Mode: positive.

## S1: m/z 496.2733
126.022 88 C2H8NO3S+
227.143 30 C16H19O+
235.149 15 C18H19+
253.159 16 C18H21O+
317.226 35 C24H29+
335.237 100 C24H31O+
336.241 18
353.248 35 C24H33O2+
460.251 23 C26H38NO4S+
478.262 26 C26H40NO5S+
Interpretation: Ion formula C26H42NO6S+; adduct and structure open. tR 234 s.

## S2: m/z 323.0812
156.011 7
189.039 7
200.082 14 C11H10N3O+
206.930 9
243.088 36 C12H11N4O2+
244.095 12 C12H12N4O2+•
257.104 16 C13H13N4O2+
259.093 9
259.119 84 C13H15N4O2+
305.070 100 C13H13N4O3S+
Interpretation: C13H15N4O4S+; most likely C13H14N4O4S as [M+H]+. No structure assigned. tR 246 s.

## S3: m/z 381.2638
55.055 10 C4H7+
69.070 20 C5H9+
71.086 10 C5H11+
83.086 100 C6H11+
111.081 36 C7H11O+
119.086 10 C9H11+
157.087 20 C8H13O3+
175.097 36 C8H15O4+
209.117 33 C12H17O3+
345.243 27 C22H33O3+
Interpretation: Ion formula C22H37O5+; adduct and structure open. tR 260 s.

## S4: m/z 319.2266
87.044 26 C4H7O2+
93.070 27 C7H9+
95.086 25 C7H11+
105.070 31 C8H9+
119.086 36 C9H11+
133.101 28 C10H13+
189.164 100 C14H21+
256.264 32
301.216 31 C20H29O2+
319.227 40 precursor
Interpretation: Ion formula C20H31O3+; adduct and structure open. tR 302 s.

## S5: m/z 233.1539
84.960 35
105.070 29 C8H9+
119.086 28 C9H11+
131.086 39 C10H11+
145.102 12 C11H13+
173.133 41 C13H17+
189.104 14
197.133 14 C15H17+
215.143 29 C15H19O+
233.155 100 precursor
Interpretation: Ion formula C15H21O2+; adduct and structure open. tR 395 s.
Candidates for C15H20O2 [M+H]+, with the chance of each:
  Helenine, C=C1C(=O)OC2CC3(C)CCCC(C)C3=CC12, p=0.28
  alpha-Cyclocostunolide, C=C1C(=O)OC2C1CCC1(C)CCC=C(C)C21, p=0.06
  not listed, p=0.66

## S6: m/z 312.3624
57.070 13 C4H9+
60.081 4 C3H10N+
71.086 3 C5H11+
83.086 3 C6H11+
85.101 3 C6H13+
95.086 4
109.102 2
227.960 2
248.899 3
312.362 100 precursor
Interpretation: Ion formula probably C21H46N+. tR 478 s.

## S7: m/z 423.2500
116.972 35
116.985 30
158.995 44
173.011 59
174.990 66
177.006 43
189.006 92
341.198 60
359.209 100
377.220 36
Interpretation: No confident match or formula. tR 529 s.

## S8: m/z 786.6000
70.066 55 C4H8N+
72.081 33 C4H10N+
84.045 19 C4H6NO+
84.081 27 C5H10N+
86.097 98 C5H12N+
110.071 39
120.081 30 C8H10N+
129.102 23
136.076 8 C8H10NO+
184.074 100 C5H15NO4P+
Interpretation: Level 3: PC 36:2 | C44H84NO8P | [M+H]+. Only the total of carbons and double bonds is known. tR 711 s.

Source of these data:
Species: Mus musculus
Instrument: Q Exactive
Study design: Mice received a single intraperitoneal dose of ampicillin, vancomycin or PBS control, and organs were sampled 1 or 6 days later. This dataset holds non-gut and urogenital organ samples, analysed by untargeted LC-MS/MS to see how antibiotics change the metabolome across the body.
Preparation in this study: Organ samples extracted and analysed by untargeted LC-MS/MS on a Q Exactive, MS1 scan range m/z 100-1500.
Sex: female
Dataset: ABX 3D Mouse Plates 22-28
